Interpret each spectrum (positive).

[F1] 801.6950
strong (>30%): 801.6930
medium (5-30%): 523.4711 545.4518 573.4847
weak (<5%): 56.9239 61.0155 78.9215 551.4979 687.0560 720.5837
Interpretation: Best ion formula, uncertain: C49H94NaO6+.
Peak formulas, by exact mass: 801.6930: C49H94NaO6+ (precursor) | 573.4847: C35H66NaO4+

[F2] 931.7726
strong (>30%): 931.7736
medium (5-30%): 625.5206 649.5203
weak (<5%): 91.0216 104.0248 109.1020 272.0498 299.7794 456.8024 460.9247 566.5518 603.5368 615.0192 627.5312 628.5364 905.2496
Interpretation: Best ion formula, uncertain: C59H104NaO6+.
Peak formulas, by exact mass: 931.7736: C59H104NaO6+ (precursor) | 627.5312: C39H72NaO4+ | 625.5206: C41H69O4+ | 603.5368: C39H71O4+ | 109.1020: C8H13+

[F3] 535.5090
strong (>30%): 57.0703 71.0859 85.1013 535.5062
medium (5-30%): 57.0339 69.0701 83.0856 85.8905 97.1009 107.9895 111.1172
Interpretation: Precursor ion composition C35H67O3+; no structure assigned.
Peak formulas, by exact mass: 535.5062: C35H67O3+ (precursor) | 111.1172: C8H15+ | 97.1009: C7H13+ | 85.1013: C6H13+ | 83.0856: C6H11+ | 71.0859: C5H11+ | 69.0701: C5H9+ | 57.0703: C4H9+ | 57.0339: C3H5O+

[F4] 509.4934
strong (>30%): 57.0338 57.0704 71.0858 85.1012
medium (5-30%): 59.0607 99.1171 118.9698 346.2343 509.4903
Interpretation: Best ion formula, uncertain: C33H65O3+. Confidence 0.80.
Peak formulas, by exact mass: 509.4903: C33H65O3+ (precursor) | 99.1171: C7H15+ | 85.1012: C6H13+ | 71.0858: C5H11+ | 57.0704: C4H9+ | 57.0338: C3H5O+

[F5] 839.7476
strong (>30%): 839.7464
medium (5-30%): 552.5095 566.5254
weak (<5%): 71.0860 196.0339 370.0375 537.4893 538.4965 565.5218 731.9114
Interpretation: Best ion formula, uncertain: C53H100NaO5+.
Peak formulas, by exact mass: 839.7464: C53H100NaO5+ (precursor) | 565.5218: C36H69O4+ | 537.4893: C34H65O4+ | 71.0860: C5H11+

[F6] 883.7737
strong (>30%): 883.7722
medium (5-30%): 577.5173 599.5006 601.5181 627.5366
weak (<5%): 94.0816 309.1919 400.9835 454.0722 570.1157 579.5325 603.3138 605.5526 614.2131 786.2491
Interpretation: Best ion formula, uncertain: C55H104NaO6+.
Peak formulas, by exact mass: 883.7722: C55H104NaO6+ (precursor) | 605.5526: C39H73O4+ | 599.5006: C37H68NaO4+ | 579.5325: C35H72NaO4+

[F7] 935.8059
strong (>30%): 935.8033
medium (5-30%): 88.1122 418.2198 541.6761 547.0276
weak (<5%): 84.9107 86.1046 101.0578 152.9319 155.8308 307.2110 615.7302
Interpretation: No annotation.

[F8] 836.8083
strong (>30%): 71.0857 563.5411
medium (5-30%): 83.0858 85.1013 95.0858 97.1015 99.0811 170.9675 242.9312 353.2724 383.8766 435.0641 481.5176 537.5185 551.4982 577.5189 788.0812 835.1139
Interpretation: Best ion formula, uncertain: C53H106NO5+.
Peak formulas, by exact mass: 563.5411: C37H71O3+ | 99.0811: C6H11O+ | 97.1015: C7H13+ | 95.0858: C7H11+ | 85.1013: C6H13+ | 83.0858: C6H11+ | 71.0857: C5H11+

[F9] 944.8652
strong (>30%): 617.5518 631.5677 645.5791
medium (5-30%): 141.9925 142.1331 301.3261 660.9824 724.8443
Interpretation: triacylglycerol; TG 57:3; C60H110O6; [M+NH4]+.
Peak formulas, by exact mass: 631.5677: C41H75O4+ | 617.5518: C40H73O4+

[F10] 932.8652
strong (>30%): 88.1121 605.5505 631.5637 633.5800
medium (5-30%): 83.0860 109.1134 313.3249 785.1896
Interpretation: The ion is C59H114NO6+. Class: Glycerolipids. Confidence 1.00.
Peak formulas, by exact mass: 633.5800: C41H77O4+ | 605.5505: C39H73O4+ | 83.0860: C6H11+

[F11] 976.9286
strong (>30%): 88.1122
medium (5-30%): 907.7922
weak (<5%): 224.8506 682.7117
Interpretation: The ion is C62H122NO6+. Class: Glycerolipids. Confidence 0.94.

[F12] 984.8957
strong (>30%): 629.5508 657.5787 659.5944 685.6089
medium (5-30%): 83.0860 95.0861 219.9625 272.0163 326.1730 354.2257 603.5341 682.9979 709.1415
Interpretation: triacylglycerol; TG 60:4; C63H114O6; [M+NH4]+.
Peak formulas, by exact mass: 629.5508: C41H73O4+ | 603.5341: C39H71O4+ | 326.1730: C17H26O6+• | 95.0861: C7H11+ | 83.0860: C6H11+

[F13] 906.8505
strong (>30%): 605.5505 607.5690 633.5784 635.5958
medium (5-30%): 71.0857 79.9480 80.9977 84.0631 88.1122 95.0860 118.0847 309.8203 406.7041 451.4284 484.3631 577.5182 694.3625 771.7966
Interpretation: The ion is C57H112NO6+. Class: Glycerolipids. Confidence 1.00.
Peak formulas, by exact mass: 771.7966: C53H103O2+ | 635.5958: C41H79O4+ | 607.5690: C39H75O4+ | 605.5505: C39H73O4+ | 577.5182: C37H69O4+ | 484.3631: C27H50NO6+ | 451.4284: C33H55+ | 95.0860: C7H11+ | 80.9977: C4HO2+ | 71.0857: C5H11+

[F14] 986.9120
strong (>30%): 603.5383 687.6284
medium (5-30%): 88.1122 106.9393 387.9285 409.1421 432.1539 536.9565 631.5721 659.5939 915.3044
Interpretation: The ion is C63H120NO6+. Class: Glycerolipids. Confidence 1.00.
Peak formulas, by exact mass: 687.6284: C45H83O4+ | 603.5383: C39H71O4+

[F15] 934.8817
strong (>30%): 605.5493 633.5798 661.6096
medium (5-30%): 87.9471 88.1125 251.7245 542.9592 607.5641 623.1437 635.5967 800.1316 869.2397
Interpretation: The ion is C59H116NO6+. Class: Glycerolipids. Confidence 1.00.
Peak formulas, by exact mass: 635.5967: C41H79O4+ | 633.5798: C41H77O4+ | 607.5641: C39H75O4+ | 605.5493: C39H73O4+

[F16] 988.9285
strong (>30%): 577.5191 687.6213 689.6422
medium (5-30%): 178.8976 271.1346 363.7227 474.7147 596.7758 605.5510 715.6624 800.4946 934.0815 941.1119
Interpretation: triacylglycerol; TG 60:2; C63H118O6; [M+NH4]+.
Peak formulas, by exact mass: 715.6624: C47H87O4+ | 689.6422: C45H85O4+ | 605.5510: C39H73O4+ | 577.5191: C37H69O4+ | 271.1346: C17H19O3+

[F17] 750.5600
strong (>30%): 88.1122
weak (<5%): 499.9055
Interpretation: Unassigned.

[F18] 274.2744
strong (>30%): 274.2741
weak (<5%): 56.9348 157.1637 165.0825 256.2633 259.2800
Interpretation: The ion is C16H36NO2+. Confidence 0.98.
Peak formulas, by exact mass: 274.2741: C16H36NO2+ (precursor) | 256.2633: C16H34NO+ (H2O lost)

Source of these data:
Sample origin: Homo sapiens
MS platform: Thermo Q Exactive Orbitrap
Extract: butanol-methanol (1:1)
Material: LNCaP AI cells
Method: positive polarity, reversed-phase C18
Strain: LNCaP AI
Sample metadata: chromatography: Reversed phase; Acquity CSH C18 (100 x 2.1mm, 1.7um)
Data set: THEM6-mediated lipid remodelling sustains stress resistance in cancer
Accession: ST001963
